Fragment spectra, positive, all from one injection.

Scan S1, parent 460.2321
119.0852(67) C9H11+, 135.0797(25) C9H11O+, 281.1379(17) C15H21O5+, 415.2104(100) C24H31O6+ (CH3NO lost), 443.2087(6)
ID: C25H34NO7+; most likely C25H30O7 as [M+NH4]+. No structure assigned. Confidence 0.94. Retention 0.8 min.

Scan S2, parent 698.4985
119.0852(12) C9H11+, 267.2689(10) C18H35O+, 413.3264(39) C24H45O5+, 529.3901(26) C33H53O5+, 547.3973(67) C33H55O6+, 681.4713(88) C42H65O7+ (NH3 lost), 698.4962(100) C42H68NO7+ precursor
ID: Ion formula probably C42H68NO7+. Confidence 0.64. Retention 5.9 min.

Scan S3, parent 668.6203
311.2584(4) C19H35O3+, 339.2908(23), 369.3352(30) C23H45O3+, 397.3699(5), 633.5783(100) C41H77O4+ (H2O + NH3 lost), 651.6017(5), 668.6235(55) C41H82NO5+ precursor
ID: Level 4: C41H82NO5+. Retention 9.0 min.

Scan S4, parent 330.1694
91.0545(69) C7H7+, 149.0226(100) C8H5O3+, 205.0846(41) C12H13O3+, 239.0696(7), 313.1426(76) C19H21O4+ (NH3 lost), 330.1711(5) C19H24NO4+ precursor
ID: Composition C19H24NO4+; not identified further. Class: Benzene and substituted derivatives. Confidence 1.00. Retention 1.1 min.

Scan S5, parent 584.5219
285.2448(4), 311.2587(21) C19H35O3+, 313.2759(22) C22H35N+•, 549.4888(100) C35H65O4+ (H2O + NH3 lost), 567.4985(7) C35H67O5+ (NH3 lost), 584.5235(17) C35H70NO5+ precursor
ID: Composition C35H70NO5+; not identified further. Class: Glycerolipids. Confidence 1.00. Retention 7.5 min.

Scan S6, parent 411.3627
84.0794(3), 95.0843(4), 109.1027(6), 111.0832(3), 133.1054(2), 135.1153(4), 143.0838(3), 147.1130(3), 149.1366(3), 150.0272(3), 151.1505(4), 157.0946(6), 159.1151(4), 191.1786(10) C14H23+, 203.1772(11), 205.1597(3), 227.1771(7), 229.1948(7) C17H25+, 241.1888(2), 243.2079(3), 297.2478(3), 311.2775(14), 315.2694(3) C22H35O+ (C7H12 lost), 393.3510(52) C29H45+ (H2O lost), 394.3152(4), 394.3895(12), 411.3605(100) C29H47O+ precursor
ID: Composition C29H47O+; not identified further. Confidence 0.97. Retention 4.7 min.
Structure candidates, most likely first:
  CC1(C)CCC2=C(C1)C1=CCC3C4(C)CCC(O)C(C)(C)C4CCC3(C)C1(C)CC2 as [M+H]+: 15%
  4alpha-methyl-5alpha-ergosta-8,14,24(28)-trien-3beta-ol, C=C(CCC(C)C1CC=C2C3=C(CCC21C)C1(C)CCC(O)C(C)C1CC3)C(C)C as [M+H]+: 8%
  CC(CC=CC(C)(C)O)C1CCC2(C)C3=C(CCC12C)C1(C)CCC(O)C(C)C1CC3 as [M+H-H2O]+: 3%
  not listed: 74%

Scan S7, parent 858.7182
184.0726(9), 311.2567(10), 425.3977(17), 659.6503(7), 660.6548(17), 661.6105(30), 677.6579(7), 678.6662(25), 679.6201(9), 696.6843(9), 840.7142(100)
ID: No annotation. Retention 8.7 min.

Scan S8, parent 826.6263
264.2682(4) C18H34N+, 265.2711(4), 628.6270(7), 645.6298(5), 646.6371(20), 664.6565(4) C43H86NO3+, 685.6124(100) C45H81O4+, 808.6913(63)
ID: C47H89NO8P+; most likely C47H88NO8P as [M+H]+. No structure assigned. Class: Glycerophospholipids. Confidence 0.91. Retention 8.2 min.

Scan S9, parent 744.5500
184.0711(5), 308.2951(100) C20H38NO+, 339.2891(86) C21H39O3+, 573.4870(4) C37H65O4+, 603.5331(44) C39H71O4+, 629.5624(4) C38H78O4P+, 726.5343(5)
ID: [M+H]+ of PE 36:2, C41H78NO8P (rule-based lipid annotation). Retention 8.7 min.

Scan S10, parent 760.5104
575.5030(100) C37H67O4+, 760.5124(79) C40H75NO10P+ precursor
ID: Composition C40H75NO10P+; not identified further. Class: Glycerophospholipids. Confidence 1.00. Retention 5.3 min.

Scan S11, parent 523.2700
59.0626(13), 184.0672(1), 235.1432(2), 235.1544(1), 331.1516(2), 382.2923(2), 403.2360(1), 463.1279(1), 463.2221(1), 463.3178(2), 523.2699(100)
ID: Not annotated. Retention 2.4 min.

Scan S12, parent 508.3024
229.0011(14), 367.2836(100) C22H39O4+, 435.1682(32), 491.2308(24), 508.3028(50) C24H47NO8P+ precursor
ID: Composition C24H47NO8P+; not identified further. Class: Glycerophospholipids. Confidence 0.97. Retention 1.8 min.

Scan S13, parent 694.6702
310.3069(4), 384.3719(5), 579.5341(84) C37H71O4+, 658.6598(5), 676.6587(69) C44H86NO3+ (H2O lost), 694.6695(100) C44H88NO4+ precursor
ID: C44H88NO4+; most likely C44H87NO4 as [M+H]+. No structure assigned. Class: Sphingolipids. Confidence 0.98. Retention 8.5 min.

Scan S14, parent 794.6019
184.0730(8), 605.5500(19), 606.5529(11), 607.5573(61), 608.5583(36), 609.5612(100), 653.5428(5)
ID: No confident match or formula. Retention 6.4 min.

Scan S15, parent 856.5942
59.0624(15), 73.0808(6), 207.9952(45), 327.2868(5), 579.5296(54), 649.5256(10) C36H73O9+, 671.5020(100), 671.5707(10) C40H80O5P+, 697.5884(5) C42H82O5P+, 769.4513(24), 769.4872(19) C38H74O13P+ (C5H13N lost), 797.4808(16), 820.4484(11), 838.5822(14) C43H85NO12P+ (H2O lost), 839.5610(17) C43H84O13P+ (NH3 lost)
ID: Precursor ion composition C43H87NO13P+; no structure assigned. Retention 5.5 min.

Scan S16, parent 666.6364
264.2704(13), 630.6199(16) C42H80NO2+ (2 H2O lost), 648.6260(100) C42H82NO3+ (H2O lost), 666.6373(78) C42H84NO4+ precursor
ID: Composition C42H84NO4+; not identified further. Confidence 1.00. Retention 8.2 min.

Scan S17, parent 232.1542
60.0819(2), 85.0284(34) C4H5O2+, 114.8932(1), 119.0863(2) C9H11+, 133.0977(2), 137.0948(2), 144.1037(4), 151.1144(2), 155.1105(2), 173.0787(14), 179.1055(2) C11H15O2+ (2 H2O + NH3 lost), 197.0789(2), 197.1185(11), 215.0986(3), 215.1266(5) C11H19O4+ (NH3 lost), 232.1540(100) C11H22NO4+ precursor
ID: Composition C11H22NO4+; not identified further. Confidence 1.00. Retention 0.4 min.

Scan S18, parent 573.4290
261.1284(4), 366.3367(15) C23H44NO2+, 443.3665(100) C25H51N2O2S+, 555.4174(35) C31H59N2O4S+ (H2O lost), 573.4318(35) C31H61N2O5S+ precursor
ID: C31H61N2O5S+; most likely C31H60N2O5S as [M+H]+. No structure assigned. Class: Fatty Acyls. Confidence 0.95. Retention 5.0 min.
Structure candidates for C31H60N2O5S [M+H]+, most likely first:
  CCCCCCCCCCCCCCCCCCCC(=O)SCCNC(=O)CCNC(=O)C(O)C(C)(C)CO (in silico): 21%
  not listed: 79%

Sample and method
Run type: pooled QC
Title: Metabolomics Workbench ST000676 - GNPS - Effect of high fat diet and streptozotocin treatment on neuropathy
